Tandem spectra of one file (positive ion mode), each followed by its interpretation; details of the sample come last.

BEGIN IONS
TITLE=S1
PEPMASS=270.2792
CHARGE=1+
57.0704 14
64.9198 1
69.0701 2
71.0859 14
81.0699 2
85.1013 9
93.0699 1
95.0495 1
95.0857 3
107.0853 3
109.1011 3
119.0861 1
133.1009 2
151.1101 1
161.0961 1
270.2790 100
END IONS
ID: The ion is C17H36NO+. It comes off at 5.8 min.
Peak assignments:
  57.0704 = C4H9+
  69.0701 = C5H9+
  71.0859 = C5H11+ (loss of C12H25NO)
  81.0699 = C6H9+ (loss of C11H27NO)
  85.1013 = C6H13+ (loss of C11H23NO)
  93.0699 = C7H9+ (loss of C10H27NO)
  95.0857 = C7H11+ (loss of C10H25NO)
  107.0853 = C8H11+ (loss of C9H25NO)
  109.1011 = C8H13+ (loss of C9H23NO)
  270.2790 = C17H36NO+ precursor

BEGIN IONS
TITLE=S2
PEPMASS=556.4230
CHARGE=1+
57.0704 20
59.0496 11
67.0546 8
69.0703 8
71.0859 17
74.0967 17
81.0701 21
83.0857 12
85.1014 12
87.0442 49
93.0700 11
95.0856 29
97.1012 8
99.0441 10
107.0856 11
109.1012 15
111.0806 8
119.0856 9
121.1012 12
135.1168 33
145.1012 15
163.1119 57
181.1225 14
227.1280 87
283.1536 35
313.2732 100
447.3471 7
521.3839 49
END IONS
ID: Likely formula C31H54O7 ([M+NH4]+, ion C31H58NO7+). Class: Glycerolipids. It comes off at 5.9 min.
Peak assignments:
  57.0704 = C4H9+
  59.0496 = C3H7O+
  67.0546 = C5H7+
  69.0703 = C5H9+
  71.0859 = C5H11+
  81.0701 = C6H9+
  83.0857 = C6H11+
  85.1014 = C6H13+
  87.0442 = C4H7O2+
  93.0700 = C7H9+
  95.0856 = C7H11+
  97.1012 = C7H13+
  99.0441 = C5H7O2+
  107.0856 = C8H11+
  109.1012 = C8H13+
  111.0806 = C7H11O+
  119.0856 = C9H11+
  135.1168 = C10H15+
  145.1012 = C11H13+
  163.1119 = C11H15O+
  181.1225 = C11H17O2+
  227.1280 = C12H19O4+
  283.1536 = C15H23O5+
  313.2732 = C19H37O3+
  447.3471 = C28H47O4+ (loss of C3H11NO3)
  521.3839 = C31H53O6+ (loss of H2O + NH3)

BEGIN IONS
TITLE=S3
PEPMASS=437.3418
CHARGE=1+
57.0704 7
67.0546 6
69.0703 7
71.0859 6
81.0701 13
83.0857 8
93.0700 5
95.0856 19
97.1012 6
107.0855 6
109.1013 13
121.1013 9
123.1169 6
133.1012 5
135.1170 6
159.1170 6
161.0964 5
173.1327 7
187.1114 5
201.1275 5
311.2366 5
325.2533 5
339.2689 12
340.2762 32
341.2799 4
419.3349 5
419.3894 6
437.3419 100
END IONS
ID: Best ion formula, uncertain: C30H45O2+. It comes off at 5.9 min.
Peak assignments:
  57.0704 = C4H9+
  67.0546 = C5H7+
  69.0703 = C5H9+
  71.0859 = C5H11+
  81.0701 = C6H9+
  83.0857 = C6H11+
  93.0700 = C7H9+
  95.0856 = C7H11+
  97.1012 = C7H13+
  107.0855 = C8H11+
  109.1013 = C8H13+
  123.1169 = C9H15+
  135.1170 = C10H15+
  159.1170 = C12H15+
  161.0964 = C11H13O+
  173.1327 = C13H17+
  187.1114 = C13H15O+
  201.1275 = C14H17O+
  311.2366 = C22H31O+ (loss of C8H14O)
  325.2533 = C23H33O+ (loss of C7H12O)
  339.2689 = C24H35O+ (loss of C6H10O)
  340.2762 = C24H36O+•
  437.3419 = C30H45O2+ precursor

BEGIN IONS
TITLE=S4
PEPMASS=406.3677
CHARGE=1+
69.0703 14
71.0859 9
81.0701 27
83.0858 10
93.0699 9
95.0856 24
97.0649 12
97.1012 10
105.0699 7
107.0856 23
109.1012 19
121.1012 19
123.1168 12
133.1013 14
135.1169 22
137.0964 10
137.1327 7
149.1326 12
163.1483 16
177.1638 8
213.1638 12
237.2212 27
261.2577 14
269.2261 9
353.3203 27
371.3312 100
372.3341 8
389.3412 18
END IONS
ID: The ion is C26H48NO2+. It comes off at 5.9 min.
Peak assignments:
  69.0703 = C5H9+
  71.0859 = C5H11+
  81.0701 = C6H9+
  83.0858 = C6H11+
  93.0699 = C7H9+
  95.0856 = C7H11+
  97.0649 = C6H9O+
  97.1012 = C7H13+
  105.0699 = C8H9+
  107.0856 = C8H11+
  109.1012 = C8H13+
  123.1168 = C9H15+
  135.1169 = C10H15+
  137.0964 = C9H13O+
  137.1327 = C10H17+
  149.1326 = C11H17+
  163.1483 = C12H19+
  177.1638 = C13H21+
  213.1638 = C16H21+ (loss of C10H27NO2)
  237.2212 = C16H29O+ (loss of C10H19NO)
  261.2577 = C19H33+ (loss of C7H15NO2)
  353.3203 = C26H41+ (loss of 2 H2O + NH3)
  371.3312 = C26H43O+ (loss of H2O + NH3)
  389.3412 = C26H45O2+ (loss of NH3)

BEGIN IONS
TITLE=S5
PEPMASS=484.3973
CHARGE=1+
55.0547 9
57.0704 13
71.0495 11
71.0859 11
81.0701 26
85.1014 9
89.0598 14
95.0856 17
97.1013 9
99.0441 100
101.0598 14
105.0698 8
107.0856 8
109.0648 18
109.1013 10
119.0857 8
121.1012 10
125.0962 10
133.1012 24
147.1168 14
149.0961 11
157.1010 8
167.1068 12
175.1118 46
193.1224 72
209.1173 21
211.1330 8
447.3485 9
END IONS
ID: Likely formula C28H50O5 ([M+NH4]+, ion C28H54NO5+). It comes off at 5.9 min.
Peak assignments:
  55.0547 = C4H7+
  57.0704 = C4H9+
  71.0495 = C4H7O+
  71.0859 = C5H11+
  81.0701 = C6H9+
  85.1014 = C6H13+
  95.0856 = C7H11+
  97.1013 = C7H13+
  99.0441 = C5H7O2+
  101.0598 = C5H9O2+
  105.0698 = C8H9+
  107.0856 = C8H11+
  109.0648 = C7H9O+
  109.1013 = C8H13+
  119.0857 = C9H11+
  147.1168 = C11H15+
  157.1010 = C12H13+
  167.1068 = C10H15O2+
  175.1118 = C12H15O+
  193.1224 = C12H17O2+
  209.1173 = C12H17O3+
  211.1330 = C12H19O3+

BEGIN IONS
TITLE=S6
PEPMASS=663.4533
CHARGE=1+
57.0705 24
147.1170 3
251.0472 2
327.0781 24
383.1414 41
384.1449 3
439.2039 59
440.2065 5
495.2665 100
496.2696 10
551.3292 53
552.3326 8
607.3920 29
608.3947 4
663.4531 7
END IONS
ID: Level 2: Tris(2,4-di-tert-butylphenyl)phosphate | C42H63O4P | [M+H]+ | CC(C)(C)c1ccc(OP(=O)(Oc2ccc(C(C)(C)C)cc2C(C)(C)C)Oc2ccc(C(C)(C)C)cc2C(C)(C)C)c(C(C)(C)C)c1. Compound class: Organic acids and derivatives / Organic phosphoric acids and derivatives. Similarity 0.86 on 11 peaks. It comes off at 5.9 min.
Peak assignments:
  327.0781 = C18H16O4P+
  383.1414 = C22H24O4P+
  439.2039 = C26H32O4P+
  495.2665 = C30H40O4P+ (loss of C12H24)
  551.3292 = C34H48O4P+ (loss of C8H16)
  607.3920 = C38H56O4P+ (loss of C4H8)
  663.4531 = C42H64O4P+ precursor

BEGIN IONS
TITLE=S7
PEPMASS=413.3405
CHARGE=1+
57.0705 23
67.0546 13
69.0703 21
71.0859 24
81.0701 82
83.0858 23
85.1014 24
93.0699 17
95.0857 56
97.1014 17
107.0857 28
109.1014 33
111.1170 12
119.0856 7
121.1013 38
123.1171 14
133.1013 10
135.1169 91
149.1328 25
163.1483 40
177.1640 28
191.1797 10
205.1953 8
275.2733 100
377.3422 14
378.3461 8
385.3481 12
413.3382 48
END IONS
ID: The ion is C28H45O2+. It comes off at 5.9 min.
Peak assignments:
  57.0705 = C4H9+
  67.0546 = C5H7+
  69.0703 = C5H9+
  71.0859 = C5H11+
  81.0701 = C6H9+
  83.0858 = C6H11+
  85.1014 = C6H13+
  93.0699 = C7H9+
  95.0857 = C7H11+
  97.1014 = C7H13+
  107.0857 = C8H11+
  109.1014 = C8H13+
  111.1170 = C8H15+
  119.0856 = C9H11+
  123.1171 = C9H15+
  135.1169 = C10H15+
  149.1328 = C11H17+
  163.1483 = C12H19+
  177.1640 = C13H21+
  191.1797 = C14H23+
  205.1953 = C15H25+
  275.2733 = C20H35+ (loss of C8H10O2)
  385.3481 = C27H45O+ (loss of CO)
  413.3382 = C28H45O2+ precursor

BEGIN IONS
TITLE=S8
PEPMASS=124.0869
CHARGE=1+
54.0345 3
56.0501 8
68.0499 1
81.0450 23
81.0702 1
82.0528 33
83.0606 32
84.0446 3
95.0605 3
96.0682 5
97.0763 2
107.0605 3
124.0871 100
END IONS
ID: The ion is C6H10N3+. It comes off at 5.9 min.
Peak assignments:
  54.0345 = C3H4N+ (loss of C3H6N2)
  56.0501 = C3H6N+ (loss of C3H4N2)
  68.0499 = C4H6N+ (loss of C2H4N2)
  81.0450 = C4H5N2+ (loss of C2H5N)
  83.0606 = C4H7N2+ (loss of C2H3N)
  95.0605 = C5H7N2+ (loss of CH3N)
  97.0763 = C5H9N2+ (loss of HCN)
  107.0605 = C6H7N2+ (loss of NH3)
  124.0871 = C6H10N3+ precursor

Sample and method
Sample origin: Homo sapiens
Mass spectrometer: Q Exactive
Extract: ethanol-water (9:1)
Clinical group: healthy
Method: C18 positive ESI, Q Exactive
Material: arm skin
Dataset: Amerindians UrbanizationGradient
